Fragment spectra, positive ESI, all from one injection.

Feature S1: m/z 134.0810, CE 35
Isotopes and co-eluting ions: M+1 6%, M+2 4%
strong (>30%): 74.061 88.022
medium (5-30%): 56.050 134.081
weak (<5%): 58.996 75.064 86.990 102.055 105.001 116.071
Likely formula C5H11NO3 ([M+H]+, ion C5H12NO3+). Likely class: Carboxylic acids and derivatives. Estimated probability 0.93. Eluted at 4.0 min.
Peak assignments: 56.050 = C3H6N+; 74.061 = C3H8NO+; 116.071 = C5H10NO2+; 134.081 = C5H12NO3+ (precursor)
Structure candidates for C5H11NO3 [M+H]+, most likely first: methyl (2S,3S)-2-amino-3-hydroxybutanoate, COC(=O)C(N)C(C)O, p=0.17; N-(1,1-dihydroxypropan-2-yl)acetamide, CC(=O)NC(C)C(O)O, p=0.04; none of these, p=0.79

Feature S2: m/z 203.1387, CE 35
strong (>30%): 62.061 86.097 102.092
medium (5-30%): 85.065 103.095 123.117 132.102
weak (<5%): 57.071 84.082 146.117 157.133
Ion formula C9H19N2O3+; adduct and structure open. Estimated probability 0.97. Eluted at 4.0 min.
Peak assignments: 62.061 = C2H8NO+; 85.065 = C5H9O+; 86.097 = C5H12N+; 102.092 = C5H12NO+; 132.102 = C6H14NO2+

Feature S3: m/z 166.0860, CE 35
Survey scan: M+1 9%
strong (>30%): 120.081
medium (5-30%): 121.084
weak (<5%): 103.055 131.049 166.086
[M+H]+ of Phenylalanine (C9H11NO2); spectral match. NC(Cc1ccccc1)C(=O)O. Class: Carboxylic acids and derivatives. Eluted at 4.1 min.
Peak assignments: 103.055 = C8H7+; 120.081 = C8H10N+; 131.049 = C9H7O+; 166.086 = C9H12NO2+ (precursor)

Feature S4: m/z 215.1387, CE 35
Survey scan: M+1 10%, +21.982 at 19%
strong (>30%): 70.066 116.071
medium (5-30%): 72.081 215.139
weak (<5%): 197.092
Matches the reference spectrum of H-Pro-Val-OH. Formula C10H18N2O3, ion [M+H]+, structure CC(C)C(NC(=O)C1CCCN1)C(=O)O. Compound class: Carboxylic acids and derivatives. Eluted at 4.1 min.
Peak assignments: 70.066 = C4H8N+ pyrrolinium (proline/pyrrolidine immonium); 72.081 = C4H10N+ valine immonium; 116.071 = C5H10NO2+; 215.139 = C10H19N2O3+ (precursor)

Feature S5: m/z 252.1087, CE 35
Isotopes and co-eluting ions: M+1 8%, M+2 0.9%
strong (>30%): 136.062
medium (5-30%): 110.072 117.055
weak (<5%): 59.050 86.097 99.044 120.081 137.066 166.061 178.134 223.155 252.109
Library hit: Deoxyadenosine; C10H13N5O3; [M+H]+; Nc1ncnc2c1ncn2C1CC(O)C(CO)O1. Compound class: Nucleosides, nucleotides, and analogues / Purine nucleosides. Eluted at 4.1 min.
Peak assignments: 99.044 = C5H7O2+; 117.055 = C5H9O3+; 136.062 = C5H6N5+ protonated adenine; 252.109 = C10H14N5O3+ (precursor)

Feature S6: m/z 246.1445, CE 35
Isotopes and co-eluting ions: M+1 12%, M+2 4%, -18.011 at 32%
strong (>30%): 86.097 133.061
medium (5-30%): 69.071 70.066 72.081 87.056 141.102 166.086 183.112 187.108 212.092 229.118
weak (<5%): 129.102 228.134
Likely formula C10H19N3O4 ([M+H]+, ion C10H20N3O4+). Likely class: Carboxylic acids and derivatives. Estimated probability 0.98. Eluted at 4.1 min.
Peak assignments: 69.071 = C5H9+; 70.066 = C4H8N+; 72.081 = C4H10N+; 86.097 = C5H12N+; 87.056 = C3H7N2O+; 129.102 = C6H13N2O+; 133.061 = C4H9N2O3+; 141.102 = C7H13N2O+; 166.086 = C9H12NO2+; 183.112 = C9H15N2O2+; 187.108 = C8H15N2O3+; 228.134 = C10H18N3O3+; 229.118 = C10H17N2O4+

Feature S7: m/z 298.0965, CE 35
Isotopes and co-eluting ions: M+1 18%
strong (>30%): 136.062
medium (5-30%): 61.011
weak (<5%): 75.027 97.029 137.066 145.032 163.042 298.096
5'-methylthioadenosine, C11H15N5O3S, [M+H]+, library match (level 2). SMILES CSCC1OC(n2cnc3c(N)ncnc32)C(O)C1O. Class: 5-deoxyribonucleosides. Eluted at 4.2 min.
Peak assignments: 61.011 = C2H5S+; 75.027 = C3H7S+; 97.029 = C5H5O2+; 136.062 = C5H6N5+ protonated adenine; 145.032 = C6H9O2S+; 163.042 = C6H11O3S+; 298.096 = C11H16N5O3S+ (precursor)

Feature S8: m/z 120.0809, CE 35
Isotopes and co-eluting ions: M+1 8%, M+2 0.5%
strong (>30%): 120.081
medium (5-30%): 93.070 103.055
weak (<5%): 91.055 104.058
Ion formula C8H10N+; adduct and structure open. Possibly formed in the source. Estimated probability 1.00. Eluted at 4.2 min.
Peak assignments: 91.055 = C7H7+; 93.070 = C7H9+; 103.055 = C8H7+; 120.081 = C8H10N+ (precursor)

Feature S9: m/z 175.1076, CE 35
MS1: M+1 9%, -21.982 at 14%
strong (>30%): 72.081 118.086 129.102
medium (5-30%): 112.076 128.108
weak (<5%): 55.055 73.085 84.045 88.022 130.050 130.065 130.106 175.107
Neutral formula C7H14N2O3 ([M+H]+); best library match Gly-Val, SMILES CC(C)C(N=C(O)CN)C(=O)O. Could also be CC(CC(N)=O)NC(C)C(=O)O. Class: Carboxylic acids and derivatives. Eluted at 4.2 min.
Peak assignments: 55.055 = C4H7+; 72.081 = C4H10N+; 118.086 = C5H12NO2+; 129.102 = C6H13N2O+; 175.107 = C7H15N2O3+ (precursor)

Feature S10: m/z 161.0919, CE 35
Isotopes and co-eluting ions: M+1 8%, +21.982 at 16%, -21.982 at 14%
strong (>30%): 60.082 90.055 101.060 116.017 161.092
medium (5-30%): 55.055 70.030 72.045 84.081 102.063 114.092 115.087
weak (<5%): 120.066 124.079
Likely formula C6H12N2O3 ([M+H]+, ion C6H13N2O3+). Likely class: Carboxylic acids and derivatives. Estimated probability 0.93. Eluted at 4.4 min.
Peak assignments: 55.055 = C4H7+; 60.082 = C3H10N+; 70.030 = C3H4NO+; 72.045 = C3H6NO+; 84.081 = C5H10N+; 90.055 = C3H8NO2+; 101.060 = C5H9O2+; 115.087 = C5H11N2O+; 161.092 = C6H13N2O3+ (precursor)
Structure candidates for C6H12N2O3 [M+H]+, most likely first: alanyl-L-alanine, CC(N)C(=O)NC(C)C(=O)O, p=0.47; beta-Ala-Ala, CC(NC(=O)CCN)C(=O)O, p=0.04; none of these, p=0.49

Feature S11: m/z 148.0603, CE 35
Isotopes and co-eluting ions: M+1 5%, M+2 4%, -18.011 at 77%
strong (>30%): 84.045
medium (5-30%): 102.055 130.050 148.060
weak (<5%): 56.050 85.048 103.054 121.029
[M+H]+ of glutamic acid (C5H9NO4); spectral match. NC(CCC(=O)O)C(=O)O. Compound class: Carboxylic acids and derivatives. Eluted at 4.6 min.
Peak assignments: 56.050 = C3H6N+; 84.045 = C4H6NO+; 102.055 = C4H8NO2+; 130.050 = C5H8NO3+; 148.060 = C5H10NO4+ (precursor)

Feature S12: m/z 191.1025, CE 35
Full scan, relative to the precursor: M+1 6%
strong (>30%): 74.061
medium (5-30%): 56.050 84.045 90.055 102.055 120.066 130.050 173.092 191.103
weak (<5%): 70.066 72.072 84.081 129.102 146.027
Likely formula C7H14N2O4 ([M+H]+, ion C7H15N2O4+). Likely class: Carboxylic acids and derivatives. Estimated probability 0.99. Eluted at 4.6 min.
Peak assignments: 56.050 = C3H6N+; 70.066 = C4H8N+; 74.061 = C3H8NO+; 84.045 = C4H6NO+; 84.081 = C5H10N+; 90.055 = C3H8NO2+; 102.055 = C4H8NO2+; 120.066 = C4H10NO3+; 129.102 = C6H13N2O+; 130.050 = C5H8NO3+; 173.092 = C7H13N2O3+; 191.103 = C7H15N2O4+ (precursor)
Structure candidates for C7H14N2O4 [M+H]+, most likely first: alanyl-threonine, CC(N)C(=O)NC(C(=O)O)C(C)O, p=0.11; H-thr-ala-oh, CC(NC(=O)C(N)C(C)O)C(=O)O, p=0.08; none of these, p=0.81

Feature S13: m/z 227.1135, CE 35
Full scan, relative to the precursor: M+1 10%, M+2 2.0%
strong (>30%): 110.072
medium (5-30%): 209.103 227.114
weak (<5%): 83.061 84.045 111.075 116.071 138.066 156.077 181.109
Likely formula C9H14N4O3 ([M+H]+, ion C9H15N4O3+). Likely class: Carboxylic acids and derivatives. Estimated probability 0.98. Eluted at 4.8 min.
Peak assignments: 110.072 = C5H8N3+; 209.103 = C9H13N4O2+; 227.114 = C9H15N4O3+ (precursor)
Structure candidates for C9H14N4O3 [M+H]+, most likely first: Alanylhistidine, CC(N)C(=O)NC(Cc1cnc[nH]1)C(=O)O, p=0.26; CC(NC(=O)C(N)Cc1cnc[nH]1)C(=O)O, p=0.04; Carnosine, NCCC(=O)NC(Cc1cnc[nH]1)C(=O)O, p=0.03; none of these, p=0.67

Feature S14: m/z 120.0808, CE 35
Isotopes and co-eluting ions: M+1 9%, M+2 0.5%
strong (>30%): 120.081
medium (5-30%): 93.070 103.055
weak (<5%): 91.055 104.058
Ion formula C8H10N+; adduct and structure open. Possibly formed in the source. Estimated probability 1.00. Eluted at 4.8 min.
Peak assignments: 91.055 = C7H7+; 93.070 = C7H9+; 103.055 = C8H7+; 120.081 = C8H10N+ (precursor)

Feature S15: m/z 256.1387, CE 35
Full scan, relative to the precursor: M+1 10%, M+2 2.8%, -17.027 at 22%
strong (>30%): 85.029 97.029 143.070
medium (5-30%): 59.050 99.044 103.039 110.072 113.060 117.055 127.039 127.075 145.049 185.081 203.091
Likely formula C9H18O7 ([M+NH4]+, ion C9H22NO7+). Estimated probability 0.98. Eluted at 4.8 min.
Peak assignments: 59.050 = C3H7O+; 85.029 = C4H5O2+; 97.029 = C5H5O2+; 99.044 = C5H7O2+; 103.039 = C4H7O3+; 113.060 = C6H9O2+; 117.055 = C5H9O3+; 127.039 = C6H7O3+; 127.075 = C7H11O2+; 143.070 = C7H11O3+; 145.049 = C6H9O4+; 185.081 = C9H13O4+; 203.091 = C9H15O5+
Structure candidates for C9H18O7 [M+NH4]+, most likely first: 3,4,5,6-tetrahydroxy-2-(2-hydroxypropoxy)hexanal, CC(O)COC(C=O)C(O)C(O)C(O)CO, p=0.21; 2,4,5,6-tetrahydroxy-3-(3-hydroxypropoxy)hexanal, O=CC(O)C(OCCCO)C(O)C(O)CO, p=0.07; none of these, p=0.72

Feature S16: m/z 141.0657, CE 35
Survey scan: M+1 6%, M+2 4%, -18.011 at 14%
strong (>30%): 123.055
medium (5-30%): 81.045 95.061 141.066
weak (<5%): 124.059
Likely formula C6H8N2O2 ([M+H]+, ion C6H9N2O2+). Likely class: Azoles. Estimated probability 1.00. Eluted at 4.9 min.
Peak assignments: 81.045 = C4H5N2+; 95.061 = C5H7N2+; 123.055 = C6H7N2O+; 141.066 = C6H9N2O2+ (precursor)
Structure candidates for C6H8N2O2 [M+H]+, most likely first: imidazole propionate, O=C(O)CCc1c[nH]cn1, p=0.32; 2-(1,2-dihydropyrazin-2-yl)acetic acid, O=C(O)CC1C=NC=CN1, p=0.05; none of these, p=0.63

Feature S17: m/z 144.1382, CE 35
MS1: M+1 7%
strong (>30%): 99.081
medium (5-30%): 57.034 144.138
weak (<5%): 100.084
Ion formula C8H18NO+; adduct and structure open. Estimated probability 0.99. Eluted at 5.1 min.
Peak assignments: 57.034 = C3H5O+; 99.081 = C6H11O+; 144.138 = C8H18NO+ (precursor)

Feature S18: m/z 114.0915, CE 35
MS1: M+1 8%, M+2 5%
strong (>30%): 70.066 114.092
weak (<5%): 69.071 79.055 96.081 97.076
Ion formula C6H12NO+; adduct and structure open. Estimated probability 1.00. Eluted at 5.1 min.
Peak assignments: 69.071 = C5H9+; 70.066 = C4H8N+; 79.055 = C6H7+; 96.081 = C6H10N+; 114.092 = C6H12NO+ (precursor)
Structure candidates for C6H13NO2 [M+H-H2O]+, most likely first: Aminocaproic acid, NCCCCCC(=O)O, p=0.49; 5-amino-6-methyloxan-2-ol, CC1OC(O)CCC1N, p=0.09; 4-amino-5-hydroxyhexanal, CC(O)C(N)CCC=O, p=0.07; 3-iminohexane-2,5-diol, CC(O)CC(=N)C(C)O, p=0.04; 4-amino-3-methylpentanoic acid, CC(N)C(C)CC(=O)O, p=0.03; none of these, p=0.28

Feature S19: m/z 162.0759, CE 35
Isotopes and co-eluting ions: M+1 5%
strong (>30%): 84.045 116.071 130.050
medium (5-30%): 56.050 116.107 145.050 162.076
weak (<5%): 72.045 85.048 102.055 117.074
[M+H]+ of Glutamic acid gamma methyl ester (C6H11NO4); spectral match. COC(=O)CCC(N)C(=O)O. Eluted at 5.1 min.
Peak assignments: 56.050 = C3H6N+; 84.045 = C4H6NO+; 102.055 = C4H8NO2+; 116.071 = C5H10NO2+; 130.050 = C5H8NO3+; 145.050 = C6H9O4+; 162.076 = C6H12NO4+ (precursor)

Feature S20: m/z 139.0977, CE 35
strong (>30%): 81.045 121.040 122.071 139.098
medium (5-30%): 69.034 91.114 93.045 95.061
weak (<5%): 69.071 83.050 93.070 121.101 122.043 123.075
Ion formula C6H11N4+; adduct and structure open. Likely class: Diazines. Estimated probability 1.00. Eluted at 5.2 min.
Peak assignments: 81.045 = C4H5N2+; 93.045 = C5H5N2+; 95.061 = C5H7N2+; 122.071 = C6H8N3+; 139.098 = C6H11N4+ (precursor)

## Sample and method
Listed for the study as a whole: Human (Intestinal bacteria), Mouse (Intestinal bacteria), Bacteroides (B.fragilis and B.thetaiotaomicron)
Acquired on: Thermo Q-Exactive HF
Study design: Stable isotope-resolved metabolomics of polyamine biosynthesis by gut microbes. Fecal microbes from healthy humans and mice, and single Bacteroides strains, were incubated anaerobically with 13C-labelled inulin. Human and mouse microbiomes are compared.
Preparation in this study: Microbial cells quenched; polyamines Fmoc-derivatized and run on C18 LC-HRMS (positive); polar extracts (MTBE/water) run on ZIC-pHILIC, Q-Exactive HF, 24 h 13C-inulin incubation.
Time: 24 h
Treatment: 13C-labelled inulin tracer
Method: HILIC-HRMS
Material: microbial cells
Data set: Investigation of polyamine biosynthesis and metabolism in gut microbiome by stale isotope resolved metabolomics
